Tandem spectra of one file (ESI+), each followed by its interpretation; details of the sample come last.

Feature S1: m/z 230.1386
230.1386 15 precursor
118.0864 100 C5H12NO2+ loss of C6H8O2
113.0599 13 C6H9O2+ loss of C5H11NO2
101.0601 9 C5H9O2+ loss of C6H11NO2
100.0761 9 C5H10NO+ loss of C6H10O3
95.0496 12 C6H7O+ loss of C5H13NO3
83.0497 5 C5H7O+ loss of C6H13NO3
Result: The ion is C11H20NO4+. (p = 1.00). RT 77 s.

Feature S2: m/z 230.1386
230.1384 14 precursor
118.0863 100 C5H12NO2+ loss of C6H8O2
113.0599 10 C6H9O2+ loss of C5H11NO2
101.0600 10 C5H9O2+ loss of C6H11NO2
100.0760 9 C5H10NO+ loss of C6H10O3
95.0495 11 C6H7O+ loss of C5H13NO3
83.0496 5 C5H7O+ loss of C6H13NO3
Result: The ion is C11H20NO4+. (p = 1.00). RT 72 s.

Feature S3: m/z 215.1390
215.1387 9 precursor
197.1286 7 C10H17N2O2+ loss of H2O
197.0744 6
169.1334 16 C9H17N2O+ loss of CH2O2
156.0476 5
152.0705 100 C8H10NO2+ loss of C2H9NO
151.0865 52 C8H11N2O+ loss of C2H8O2
144.0477 61
141.1021 10 C7H13N2O+ loss of C3H6O2
133.0760 5 C8H9N2+ loss of C2H10O3
121.0762 10 C7H9N2+ loss of C3H10O3
111.0443 22 C6H7O2+ loss of C4H12N2O
110.0603 25 C6H8NO+ loss of C4H11NO2
86.0970 5 C5H12N+ loss of C5H7NO3
83.0497 6 C5H7O+ loss of C5H12N2O2
Result: The ion is C10H19N2O3+. (p = 0.99). RT 91 s.

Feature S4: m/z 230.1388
230.1396 15 precursor
185.1284 8
126.0915 6 C7H12NO+ loss of C4H8O3
118.0865 100 C5H12NO2+ loss of C6H8O2
113.0600 17 C6H9O2+ loss of C5H11NO2
101.0602 9 C5H9O2+ loss of C6H11NO2
100.0761 10 C5H10NO+ loss of C6H10O3
95.0495 14 C6H7O+ loss of C5H13NO3
83.0497 5 C5H7O+ loss of C6H13NO3
Result: The ion is C11H20NO4+. (p = 1.00). RT 87 s.

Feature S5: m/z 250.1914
250.1912 70 precursor
169.1333 7 C9H17N2O+ loss of C5H7N
120.0809 72 C8H10N+ loss of C6H14N2O
112.0759 100 C6H10NO+ loss of C8H14N2
94.0655 10 C6H8N+ loss of C8H16N2O
Result: The ion is C14H24N3O+. (p = 0.96). RT 86 s.

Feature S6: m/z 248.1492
230.1384 27 C11H20NO4+ loss of H2O
118.0863 100 C5H12NO2+ loss of C6H10O3
113.0599 17 C6H9O2+ loss of C5H13NO3
101.0600 7 C5H9O2+ loss of C6H13NO3
100.0760 7 C5H10NO+ loss of C6H12O4
95.0495 14 C6H7O+ loss of C5H15NO4
Result: C11H22NO5+; most likely C11H21NO5 as [M+H]+. No structure assigned. (p = 0.91). RT 74 s.
Ranked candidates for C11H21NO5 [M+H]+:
- CC(C)(CO)C(O)C(=O)NCCC(=O)CCO (5%)
- COC(=O)CCCNC(=O)C(O)C(C)(C)CO (5%)
- CC(=O)C(O)CCNC(=O)C(O)C(C)(C)CO (4%)
- 5-[(2,4-dihydroxy-3,3-dimethylbutanoyl)amino]pentanoic acid, CC(C)(CO)C(O)C(=O)NCCCCC(=O)O (in silico) (4%)
- not listed (82%)

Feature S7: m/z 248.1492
230.1384 25 C11H20NO4+ loss of H2O
118.0863 100 C5H12NO2+ loss of C6H10O3
113.0599 17 C6H9O2+ loss of C5H13NO3
101.0600 8 C5H9O2+ loss of C6H13NO3
100.0760 8 C5H10NO+ loss of C6H12O4
95.0495 14 C6H7O+ loss of C5H15NO4
Result: C11H22NO5+; most likely C11H21NO5 as [M+H]+. No structure assigned. (p = 0.91). RT 69 s.
Ranked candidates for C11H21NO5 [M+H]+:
- CC(C)(CO)C(O)C(=O)NCCC(=O)CCO (6%)
- COC(=O)CCCNC(=O)C(O)C(C)(C)CO (5%)
- CC(=O)C(O)CCNC(=O)C(O)C(C)(C)CO (4%)
- 5-[(2,4-dihydroxy-3,3-dimethylbutanoyl)amino]pentanoic acid, CC(C)(CO)C(O)C(=O)NCCCCC(=O)O (in silico) (4%)
- not listed (81%)

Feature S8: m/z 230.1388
230.1388 16 precursor
118.0864 100 C5H12NO2+ loss of C6H8O2
113.0600 14 C6H9O2+ loss of C5H11NO2
101.0601 9 C5H9O2+ loss of C6H11NO2
100.0761 9 C5H10NO+ loss of C6H10O3
95.0496 12 C6H7O+ loss of C5H13NO3
83.0497 4 C5H7O+ loss of C6H13NO3
Result: The ion is C11H20NO4+. (p = 1.00). RT 82 s.

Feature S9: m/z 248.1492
230.1384 23 C11H20NO4+ loss of H2O
118.0864 100 C5H12NO2+ loss of C6H10O3
113.0599 19 C6H9O2+ loss of C5H13NO3
101.0600 8 C5H9O2+ loss of C6H13NO3
100.0760 8 C5H10NO+ loss of C6H12O4
95.0495 15 C6H7O+ loss of C5H15NO4
83.0497 4 C5H7O+ loss of C6H15NO4
Result: C11H22NO5+; most likely C11H21NO5 as [M+H]+. No structure assigned. (p = 0.97). RT 64 s.

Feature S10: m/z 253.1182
253.1180 100 precursor
211.1073 4 C10H15N2O3+ loss of C2H2O
208.1333 8
194.0811 95 C10H12NO3+ loss of C2H5NO
193.0973 10 C10H13N2O2+ loss of C2H4O2
182.0810 17 C9H12NO3+ loss of C3H5NO
152.0705 78 C8H10NO2+ loss of C4H7NO2
151.0865 15 C8H11N2O+ loss of C4H6O3
138.0913 6 C8H12NO+ loss of C4H5NO3
134.0602 7 C8H8NO+ loss of C4H9NO3
123.0793 8
122.0717 4
121.0648 5 C8H9O+ loss of C4H8N2O3
98.9847 7
Result: C12H17N2O4+; most likely C12H16N2O4 as [M+H]+. No structure assigned. Class: Pyridines and derivatives. (p = 0.95). RT 93 s.
Ranked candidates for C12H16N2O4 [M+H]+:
- CC(=O)NCc1c(COC(C)=O)cnc(C)c1O (in silico) (20%)
- CC(=O)NCc1c(CO)cnc(C)c1OC(C)=O (3%)
- not listed (77%)

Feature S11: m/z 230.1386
230.1384 13 precursor
118.0863 100 C5H12NO2+ loss of C6H8O2
113.0599 9 C6H9O2+ loss of C5H11NO2
101.0600 9 C5H9O2+ loss of C6H11NO2
100.0760 9 C5H10NO+ loss of C6H10O3
95.0495 11 C6H7O+ loss of C5H13NO3
83.0496 5 C5H7O+ loss of C6H13NO3
Result: The ion is C11H20NO4+. (p = 1.00). RT 66 s.

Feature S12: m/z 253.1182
253.1180 100 precursor
194.0810 98 C10H12NO3+ loss of C2H5NO
193.0971 10 C10H13N2O2+ loss of C2H4O2
182.0810 18 C9H12NO3+ loss of C3H5NO
152.0705 80 C8H10NO2+ loss of C4H7NO2
151.0865 15 C8H11N2O+ loss of C4H6O3
134.0600 5 C8H8NO+ loss of C4H9NO3
Result: C12H17N2O4+; most likely C12H16N2O4 as [M+H]+. No structure assigned. Class: Pyridines and derivatives. (p = 0.97). RT 88 s.
Ranked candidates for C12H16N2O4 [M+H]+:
- CC(=O)NCc1c(COC(C)=O)cnc(C)c1O (in silico) (20%)
- CC(=O)NCc1c(CO)cnc(C)c1OC(C)=O (3%)
- not listed (77%)

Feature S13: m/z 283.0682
283.0681 100 precursor
265.0574 17 C11H13N4S2+ loss of H2O
162.0043 4 C5H8NOS2+ loss of C6H7N3
143.9936 6 C5H6NS2+ loss of C6H9N3O
123.0792 77 C6H9N3+•
122.0714 86 C6H8N3+ loss of C5H7NOS2
81.0455 4 C4H5N2+
Result: C11H15N4OS2+; most likely C11H14N4OS2 as [M+H]+. No structure assigned. (p = 0.92). RT 90 s.
Ranked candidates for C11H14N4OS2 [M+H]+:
- Cc1ncc(Cn2c(C)c(CO)sc2=S)c(N)n1 (in silico) (23%)
- not listed (77%)

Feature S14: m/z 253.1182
253.1181 96 precursor
194.0811 100 C10H12NO3+ loss of C2H5NO
193.0972 11 C10H13N2O2+ loss of C2H4O2
182.0811 18 C9H12NO3+ loss of C3H5NO
152.0705 80 C8H10NO2+ loss of C4H7NO2
151.0865 15 C8H11N2O+ loss of C4H6O3
134.0600 6 C8H8NO+ loss of C4H9NO3
Result: C12H17N2O4+; most likely C12H16N2O4 as [M+H]+. No structure assigned. Class: Pyridines and derivatives. (p = 0.97). RT 83 s.
Ranked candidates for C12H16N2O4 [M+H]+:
- CC(=O)NCc1c(COC(C)=O)cnc(C)c1O (in silico) (20%)
- CC(=O)NCc1c(CO)cnc(C)c1OC(C)=O (3%)
- not listed (77%)

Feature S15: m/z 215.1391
197.0748 7
152.0706 100 C8H10NO2+ loss of C2H9NO
151.0866 61 C8H11N2O+ loss of C2H8O2
144.0478 50
141.1023 5 C7H13N2O+ loss of C3H6O2
133.0761 7 C8H9N2+ loss of C2H10O3
121.0762 12 C7H9N2+ loss of C3H10O3
111.0444 23 C6H7O2+ loss of C4H12N2O
110.0604 27 C6H8NO+ loss of C4H11NO2
83.0496 6 C5H7O+ loss of C5H12N2O2
Result: The ion is C10H19N2O3+. (p = 0.99). RT 86 s.

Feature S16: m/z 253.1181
253.1181 100 precursor
211.1075 4 C10H15N2O3+ loss of C2H2O
194.0811 98 C10H12NO3+ loss of C2H5NO
193.0971 10 C10H13N2O2+ loss of C2H4O2
182.0811 17 C9H12NO3+ loss of C3H5NO
152.0705 84 C8H10NO2+ loss of C4H7NO2
151.0865 16 C8H11N2O+ loss of C4H6O3
134.0600 6 C8H8NO+ loss of C4H9NO3
124.0759 5 C7H10NO+ loss of C5H7NO3
Result: C12H17N2O4+; most likely C12H16N2O4 as [M+H]+. No structure assigned. Class: Pyridines and derivatives. (p = 0.97). RT 78 s.
Ranked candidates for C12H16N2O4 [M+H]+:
- CC(=O)NCc1c(COC(C)=O)cnc(C)c1O (in silico) (20%)
- CC(=O)NCc1c(CO)cnc(C)c1OC(C)=O (3%)
- not listed (77%)

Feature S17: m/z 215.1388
215.1382 7 precursor
198.0774 4
197.0745 13
187.1224 7
170.0815 6 C8H12NO3+ loss of C2H7N
159.0913 11
152.0950 5
152.0706 99 C8H10NO2+ loss of C2H9NO
151.0865 100 C8H11N2O+ loss of C2H8O2
151.0244 6
149.9406 4
146.9608 4
144.0475 7
141.1022 17 C7H13N2O+ loss of C3H6O2
134.0837 7
133.0760 15 C8H9N2+ loss of C2H10O3
130.0651 4 C9H8N+ loss of CH11NO3
128.9514 8
121.0761 30 C7H9N2+ loss of C3H10O3
116.0707 8 C5H10NO2+ loss of C5H9NO
111.0444 22 C6H7O2+ loss of C4H12N2O
110.0604 23 C6H8NO+ loss of C4H11NO2
109.0761 5 C6H9N2+ loss of C4H10O3
100.0763 9 C5H10NO+ loss of C5H9NO2
94.0293 14 C5H4NO+ loss of C5H15NO2
87.0269 9
83.0498 7 C5H7O+ loss of C5H12N2O2
Result: The ion is C10H19N2O3+. (p = 0.92). RT 80 s.

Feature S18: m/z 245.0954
245.0949 13 precursor
181.0970 100 C9H13N2O2+ loss of CH4OS
125.0710 15 C6H9N2O+ loss of C4H8O2S
120.0809 4 C8H10N+ loss of C2H7NO3S
90.9771 13
Result: The ion is C10H17N2O3S+. Class: Carboxylic acids and derivatives. (p = 0.99). RT 66 s.

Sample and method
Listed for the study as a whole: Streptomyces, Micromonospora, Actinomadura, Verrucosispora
MS platform: Q Exactive
Study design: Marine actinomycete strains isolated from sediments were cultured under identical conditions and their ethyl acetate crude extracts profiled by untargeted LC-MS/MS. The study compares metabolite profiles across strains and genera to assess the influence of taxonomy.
Strain: PTE-028
Medium: medium A1
Time: 7 days
Method: Q Exactive, C18, positive mode
Material: bacterial culture crude extract
Extract: ethyl acetate
Data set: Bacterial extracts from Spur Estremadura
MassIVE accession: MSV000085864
